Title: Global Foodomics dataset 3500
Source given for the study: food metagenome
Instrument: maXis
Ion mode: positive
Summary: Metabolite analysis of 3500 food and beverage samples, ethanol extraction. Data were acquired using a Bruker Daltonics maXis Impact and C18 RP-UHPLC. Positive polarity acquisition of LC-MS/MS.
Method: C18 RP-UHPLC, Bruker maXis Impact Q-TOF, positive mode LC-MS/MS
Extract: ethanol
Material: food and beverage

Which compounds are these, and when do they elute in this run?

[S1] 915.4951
115.039 : 63 (C5H7O3+); 133.048 : 78 (C5H9O4+); 141.018 : 365 (C6H5O4+); 149.131 : 52 (C11H17+); 159.027 : 104 (C6H7O5+); 175.149 : 95 (C13H19+); 189.164 : 77 (C14H21+); 191.177 : 59 (C14H23+); 203.180 : 52 (C15H23+); 205.156 : 61 (C14H21O+); 207.172 : 50 (C14H23O+); 215.180 : 56 (C16H23+); 219.174 : 71 (C15H23O+); 221.190 : 54 (C15H25O+); 381.318 : 82; 403.336 : 90; 409.347 : 78 (C29H45O+); 421.346 : 800; 422.349 : 258; 423.358 : 137 (C30H47O+); 424.363 : 54; 439.356 : 999 (C30H47O2+); 440.357 : 400; 457.367 : 544 (C30H49O3+); 458.372 : 139; 571.397 : 130; 597.379 : 116; 615.388 : 73
[S2] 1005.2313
255.064 : 999 (C15H11O4+); 256.067 : 172; 503.118 : 518; 504.121 : 135
[S3] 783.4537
133.047 : 81 (C5H9O4+); 135.114 : 82; 141.016 : 473 (C6H5O4+); 149.131 : 95 (C11H17+); 159.027 : 178 (C6H7O5+); 175.148 : 75 (C13H19+); 177.164 : 102 (C13H21+); 189.162 : 140 (C14H21+); 193.159 : 82 (C13H21O+); 201.163 : 94 (C15H21+); 203.179 : 159 (C15H23+); 205.156 : 80 (C14H21O+); 207.173 : 94 (C14H23O+); 215.175 : 85; 217.194 : 78 (C16H25+); 219.173 : 164 (C15H23O+); 233.188 : 104 (C16H25O+); 245.191 : 83 (C17H25O+); 263.200 : 146 (C17H27O2+); 331.262 : 81 (C22H35O2+); 381.314 : 88 (C27H41O+); 399.324 : 90 (C27H43O2+); 421.347 : 558; 422.346 : 158; 439.357 : 950 (C30H47O2+); 440.359 : 374; 457.367 : 999 (C30H49O3+); 458.369 : 382
[S4] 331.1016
81.034 : 108 (C5H5O+); 97.028 : 163 (C5H5O2+); 109.028 : 930 (C6H5O2+); 110.031 : 101; 127.038 : 999 (C6H7O3+); 128.041 : 70; 139.037 : 91 (C7H7O3+ (C7H12O6 lost)); 169.049 : 139 (C8H9O4+ (C6H10O5 lost))
[S5] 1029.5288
129.053 : 73 (C6H9O3+); 141.017 : 90 (C6H5O4+); 147.064 : 90 (C6H11O4+); 159.027 : 51 (C6H7O5+); 163.059 : 43 (C6H11O5+); 203.178 : 71 (C15H23+); 217.193 : 74 (C16H25+); 365.319 : 44 (C27H41+); 405.350 : 197 (C30H45+); 406.353 : 64; 423.362 : 999 (C30H47O+); 424.365 : 337; 425.367 : 61; 509.362 : 49; 527.373 : 72; 581.383 : 69; 599.392 : 75
[S6] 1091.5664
141.017 : 165 (C6H5O4+); 145.048 : 111 (C6H9O4+); 159.027 : 81 (C6H7O5+); 163.059 : 196 (C6H11O5+); 177.038 : 80 (C6H9O6+); 203.177 : 147 (C15H23+); 217.194 : 61 (C16H25+); 321.081 : 56 (C12H17O10+); 339.093 : 57 (C12H19O11+); 365.321 : 40 (C27H41+); 405.350 : 211 (C30H45+); 406.353 : 85; 423.361 : 999 (C30H47O+); 424.365 : 330; 425.371 : 51; 441.373 : 166 (C30H49O2+); 442.375 : 70; 555.404 : 91; 573.416 : 179; 574.418 : 57; 581.385 : 46; 599.396 : 120; 600.399 : 46
[S7] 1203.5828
109.029 : 75 (C6H5O2+); 127.039 : 210 (C6H7O3+); 141.020 : 59; 145.047 : 66; 169.049 : 295 (C8H9O4+); 187.058 : 161 (C8H11O5+); 211.059 : 50 (C10H11O5+); 229.070 : 565 (C10H13O6+); 230.076 : 44; 289.091 : 999 (C12H17O8+); 290.093 : 153; 421.345 : 96 (C30H45O+); 422.348 : 54; 423.361 : 66 (C30H47O+); 439.357 : 149 (C30H47O2+); 440.359 : 88; 457.366 : 157 (C30H49O3+); 458.368 : 50
[S8] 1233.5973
109.028 : 55 (C6H5O2+); 127.038 : 145 (C6H7O3+); 141.014 : 48; 145.048 : 83 (C6H9O4+); 163.056 : 42; 169.048 : 285 (C8H9O4+); 187.060 : 146 (C8H11O5+); 211.059 : 76 (C10H11O5+); 229.069 : 483 (C10H13O6+); 230.072 : 53; 289.090 : 999 (C12H17O8+); 290.094 : 121; 421.346 : 84; 423.362 : 77 (C30H47O+); 439.357 : 118 (C30H47O2+); 440.358 : 49; 457.367 : 109 (C30H49O3+)
[S9] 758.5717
184.072 : 999 (C5H15NO4P+); 185.074 : 57; 597.490 : 530 (C39H65O4+ (C3H16NO4P lost)); 598.494 : 232; 599.497 : 47; 758.572 : 78 (C42H81NO8P+ precursor)
[S10] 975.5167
127.038 : 77 (C6H7O3+); 141.017 : 280 (C6H5O4+); 145.049 : 154 (C6H9O4+); 159.027 : 142 (C6H7O5+); 163.059 : 290 (C6H11O5+); 177.039 : 65 (C6H9O6+); 189.162 : 68 (C14H21+); 203.177 : 65 (C15H23+); 215.176 : 70 (C16H23+); 219.171 : 82 (C15H23O+); 263.199 : 56 (C17H27O2+); 321.081 : 62 (C12H17O10+); 381.316 : 83 (C27H41O+); 399.326 : 58 (C27H43O2+); 409.347 : 65 (C29H45O+); 419.332 : 61; 421.346 : 353; 422.347 : 139; 437.338 : 208 (C30H45O2+); 438.342 : 101; 439.356 : 868 (C30H47O2+); 440.359 : 263; 455.352 : 195 (C30H47O3+); 456.353 : 68; 457.367 : 999 (C30H49O3+); 458.372 : 294; 615.388 : 139; 633.401 : 62
[S11] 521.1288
109.027 : 42 (C6H5O2+); 127.038 : 66 (C6H7O3+); 147.043 : 71 (C9H7O2+); 153.017 : 847 (C7H5O4+); 154.021 : 60; 159.028 : 73 (C6H7O5+); 171.031 : 42; 231.050 : 49 (C9H11O7+); 271.059 : 999 (C15H11O5+); 272.063 : 204; 273.073 : 618 (C15H13O5+); 274.078 : 90
[S12] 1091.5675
129.054 : 167 (C6H9O3+); 141.019 : 236 (C6H5O4+); 147.067 : 116; 149.131 : 78 (C11H17+); 159.027 : 81 (C6H7O5+); 177.037 : 87 (C6H9O6+); 189.161 : 111 (C14H21+); 201.162 : 80 (C15H21+); 219.174 : 75 (C15H23O+); 305.090 : 74; 323.093 : 76; 381.309 : 76 (C27H41O+); 403.339 : 114 (C23H47O5+); 405.352 : 73; 409.351 : 90; 421.346 : 693; 422.350 : 294; 423.362 : 134 (C30H47O+); 439.357 : 999 (C30H47O2+); 440.358 : 366; 457.366 : 457 (C30H49O3+); 458.375 : 144; 488.238 : 65; 553.388 : 96; 571.400 : 103; 589.410 : 91; 597.379 : 140; 615.391 : 114
[S13] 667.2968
166.084 : 63 (C9H12NO2+); 204.063 : 57 (C11H10NO3+); 311.139 : 82; 313.119 : 63; 337.117 : 999; 338.123 : 545; 339.131 : 237; 340.134 : 55; 345.143 : 46; 369.144 : 292; 370.147 : 121; 371.159 : 125; 452.218 : 277; 453.221 : 76; 474.165 : 74; 475.173 : 66; 476.180 : 51; 478.197 : 584; 479.201 : 177; 494.193 : 47; 510.223 : 565; 511.226 : 186; 599.249 : 46 (C33H35N4O7+ (CH8O3 lost)); 615.244 : 84 (C33H35N4O8+ (CH8O2 lost)); 617.261 : 50 (C33H37N4O8+ (CH6O2 lost)); 635.271 : 219 (C33H39N4O9+ (CH4O lost)); 636.273 : 83; 667.299 : 62 (C34H43N4O10+ precursor)
[S14] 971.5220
129.054 : 120 (C6H9O3+); 141.018 : 233 (C6H5O4+); 147.064 : 151 (C6H11O4+); 159.028 : 86 (C6H7O5+); 163.058 : 58 (C6H11O5+); 177.041 : 47; 177.163 : 52 (C13H21+); 189.162 : 47 (C14H21+); 191.178 : 49 (C14H23+); 201.163 : 42 (C15H21+); 203.176 : 86 (C15H23+); 217.193 : 71 (C16H25+); 243.210 : 48 (C18H27+); 275.198 : 45 (C18H27O2+); 365.320 : 58 (C27H41+); 405.351 : 258 (C30H45+); 406.357 : 81; 423.362 : 999 (C30H47O+); 424.364 : 308; 425.370 : 45; 451.357 : 136; 452.359 : 56; 469.368 : 271 (C31H49O3+); 470.369 : 58; 581.384 : 73; 599.395 : 64
[S15] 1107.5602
141.018 : 117 (C6H5O4+); 145.048 : 138 (C6H9O4+); 149.131 : 47 (C11H17+); 159.028 : 81 (C6H7O5+); 163.060 : 291 (C6H11O5+); 205.156 : 55; 219.171 : 89 (C15H23O+); 271.060 : 53; 321.081 : 59 (C12H17O10+); 325.115 : 56; 339.089 : 57 (C12H19O11+); 381.312 : 93 (C27H41O+); 403.335 : 77; 421.345 : 698; 422.349 : 205; 423.359 : 119 (C30H47O+); 439.355 : 999 (C30H47O2+); 440.361 : 300; 441.365 : 66; 457.364 : 173 (C30H49O3+); 458.372 : 90; 549.083 : 57; 571.400 : 133; 572.404 : 81; 597.380 : 109; 598.379 : 57; 615.388 : 86; 635.130 : 54
[S16] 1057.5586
129.054 : 83 (C6H9O3+); 141.018 : 42 (C6H5O4+); 147.064 : 69 (C6H11O4+); 177.165 : 43 (C13H21+); 201.164 : 48 (C15H21+); 203.177 : 85 (C15H23+); 217.195 : 76 (C16H25+); 257.224 : 49 (C19H29+); 365.322 : 54 (C27H41+); 405.350 : 213 (C30H45+); 406.348 : 49; 423.361 : 999 (C30H47O+); 424.364 : 243; 425.368 : 59; 581.383 : 58; 599.398 : 89 (C29H59O12+)
[S17] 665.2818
140.068 : 244; 174.053 : 172 (C10H8NO2+); 204.064 : 333 (C11H10NO3+); 206.078 : 133; 285.122 : 191 (C16H17N2O3+); 287.101 : 78 (C15H15N2O4+); 301.115 : 92; 303.133 : 376 (C16H19N2O4+); 313.117 : 321; 314.121 : 81; 345.143 : 262; 406.175 : 85; 416.160 : 137; 433.164 : 104 (C26H25O6+); 434.167 : 100 (C24H24N3O5+); 446.168 : 113 (C25H24N3O5+); 447.180 : 125; 474.165 : 877; 475.174 : 766 (C28H27O7+ (C6H14N4O3 lost)); 476.178 : 364; 506.191 : 101; 507.194 : 112; 597.230 : 84 (C33H33N4O7+ (CH8O3 lost)); 615.244 : 999 (C33H35N4O8+ (CH6O2 lost)); 616.247 : 385; 617.248 : 81; 622.033 : 93; 647.268 : 100 (C34H39N4O9+ (H2O lost))
[S18] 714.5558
233.226 : 43 (C17H29+); 245.226 : 40 (C18H29+); 250.253 : 113 (C17H32N+); 262.253 : 999 (C18H32N+); 263.256 : 207; 272.259 : 50 (C16H34NO2+); 280.264 : 142 (C18H34NO+); 504.480 : 65; 516.480 : 221; 517.484 : 83; 518.493 : 66 (C34H64NO2+ (C6H12O7 lost)); 534.490 : 175 (C34H64NO3+ (C6H12O6 lost)); 535.495 : 65; 696.546 : 63
[S19] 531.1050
255.064 : 54 (C15H11O4+); 274.037 : 117; 277.046 : 999; 278.049 : 177; 283.043 : 81
[S20] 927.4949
129.053 : 87 (C6H9O3+); 141.018 : 197 (C6H5O4+); 147.063 : 105 (C6H11O4+); 159.029 : 88 (C6H7O5+); 177.036 : 53 (C6H9O6+); 203.178 : 70 (C15H23+); 205.156 : 72 (C14H21O+); 207.172 : 41 (C14H23O+); 217.155 : 50 (C15H21O+); 219.174 : 44 (C15H23O+); 231.172 : 94 (C16H23O+); 243.085 : 44 (C11H15O6+); 261.184 : 92 (C17H25O2+); 289.215 : 71 (C19H29O2+); 305.082 : 52; 397.309 : 87 (C27H41O2+); 419.330 : 240; 420.332 : 43; 421.346 : 42; 437.341 : 999; 438.344 : 288; 439.355 : 95 (C30H47O2+); 455.352 : 795 (C30H47O3+); 456.356 : 316; 457.364 : 86 (C30H49O3+); 595.368 : 47 (C29H55O12+); 613.375 : 111; 614.375 : 46
[S21] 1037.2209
271.059 : 999 (C15H11O5+); 272.062 : 155; 519.113 : 635; 520.116 : 157

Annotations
S1 (915.4951): C46H75O18+; most likely C46H74O18 as [M+H]+. No structure assigned. Retention 5.6 min.
S2 (1005.2313): Ion formula C48H45O24+; adduct and structure open. Retention 3.9 min.
S3 (783.4537): C41H67O14+; most likely C41H66O14 as [M+H]+. No structure assigned. Retention 5.6 min.
S4 (331.1016): Ion formula C14H19O9+; adduct and structure open. Retention 5.4 min.
Chance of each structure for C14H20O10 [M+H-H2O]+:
  CC(=O)OCC1OC(O)C(OC(C)=O)C(OC(C)=O)C1OC(C)=O, p=18%
  not listed, p=82%
S5 (1029.5288): [M+H]+ of C51H80O21: Pisumsaponin I, CC1OC(OC2C(OC3C(OC4CCC5(C)C(CCC6(C)C5CC=C5C7CC(C)(C)CC(OC(=O)CC(=O)O)C7(C)CCC56C)C4(C)CO)OC(C(=O)O)C(O)C3O)OC(CO)C(O)C2O)C(O)C(O)C1O, or an isomer much like it. Retention 5.6 min.
Chance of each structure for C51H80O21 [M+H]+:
  3-(4'O-Malonyl)Rha(1-2)Gal(1-2)GluA-Soyasaponenol B( NMR), CC1OC(OC2C(OC3C(OC4CCC5(C)C(CCC6(C)C5CC=C5C7CC(C)(C)CC(O)C7(C)CCC56C)C4(C)CO)OC(C(=O)O)C(O)C3O)OC(CO)C(O)C2O)C(O)C(O)C1OC(=O)CC(=O)O, p=30%
  Pisumsaponin I, CC1OC(OC2C(OC3C(OC4CCC5(C)C(CCC6(C)C5CC=C5C7CC(C)(C)CC(OC(=O)CC(=O)O)C7(C)CCC56C)C4(C)CO)OC(C(=O)O)C(O)C3O)OC(CO)C(O)C2O)C(O)C(O)C1O, p=15%
  not listed, p=55%
S6 (1091.5664): C53H87O23+; most likely C53H86O23 as [M+H]+. No structure assigned. Retention 4.9 min.
Chance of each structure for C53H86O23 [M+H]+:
  CC1(C)CC(OC2OCC(O)C(O)C2O)C2(C)CCC3(C)C(=CCC4C5(C)CCC(OC6OC(C(=O)O)C(O)C(O)C6OC6OC(CO)C(O)C(O)C6OC6OC(CO)C(O)C(O)C6O)C(C)(CO)C5CCC43C)C2C1 (in silico), p=9%
  CC1(C)CC2C3=CCC4C5(C)CCC(OC6OC(C(=O)O)C(O)C(O)C6OC6OC(CO)C(O)C(O)C6OC6OC(CO)C(O)C(O)C6O)C(C)(CO)C5CCC4(C)C3(C)CCC2(C)CC1OC1OCC(O)C(O)C1O, p=8%
  not listed, p=83%
S7 (1203.5828): Ion formula C58H91O26+; adduct and structure open. Retention 5.2 min.
S8 (1233.5973): Ion formula C59H93O27+; adduct and structure open. Retention 5.2 min.
S9 (758.5717): Lipid PC 34:2 (C42H80NO8P, [M+H]+); chains and positions are not fixed. Retention 9.1 min.
S10 (975.5167): C48H79O20+; most likely C48H78O20 as [M+H]+. No structure assigned. Retention 5.1 min.
S11 (521.1288): Ion formula C24H25O13+; adduct and structure open. Retention 4.3 min.
S12 (1091.5675): C53H87O23+; most likely C53H86O23 as [M+H]+. No structure assigned. Retention 5.4 min.
Chance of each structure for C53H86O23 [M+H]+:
  Kudzusaponin SA3, CC1OC(OC2C(OC3C(OC4CCC5(C)C(CCC6(C)C5CC=C5C7CC(C)(C)C(O)C(OC8OCC(O)C(O)C8O)C7(C)CCC56C)C4(C)CO)OC(C(=O)O)C(O)C3O)OC(CO)C(O)C2O)C(O)C(O)C1O, p=16%
  not listed, p=84%
S13 (667.2968): C34H43N4O10+; most likely C34H42N4O10 as [M+H]+. No structure assigned. Retention 4.0 min.
Chance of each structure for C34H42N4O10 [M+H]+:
  COC(=O)C1C(=O)c2c([nH]c(CC3NC(=O)C(C)=C3CCO)c2C)C1c1[nH]c(CC2NC(=O)C(C(O)CO)=C2C)c(C)c1CCC(=O)O (in silico), p=16%
  not listed, p=84%
S14 (971.5220): C49H79O19+; most likely C49H78O19 as [M+H]+. No structure assigned. Retention 6.4 min.
S15 (1107.5602): [M+H]+ of C53H86O24; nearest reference CC1(C)CC2C3=CCC4C5(C)CCC(OC6OC(C(=O)O)C(O)C(O)C6OC6OC(CO)C(O)C(O)C6O)C(C)(CO)C5CCC4(C)C3(C)CCC2(C)C(OC2OCC(O)C(OC3OC(CO)C(O)C(O)C3O)C2O)C1O, or a close isomer. Retention 4.5 min.
S16 (1057.5586): Ion formula C53H85O21+; adduct and structure open. Retention 5.7 min.
S17 (665.2818): C34H41N4O10+; most likely C34H40N4O10 as [M+H]+. No structure assigned. Retention 4.2 min.
S18 (714.5558): Ion formula C40H76NO9+; adduct and structure open. Another ion of the same compound would help confirm this. Retention 9.9 min.
S19 (531.1050): Ion formula C30H20NaO8+; adduct and structure open. Retention 4.4 min.
S20 (927.4949): C47H75O18+; most likely C47H74O18 as [M+H]+. No structure assigned. Retention 5.3 min.
S21 (1037.2209): Ion formula C48H45O26+; adduct and structure open. Retention 4.2 min.
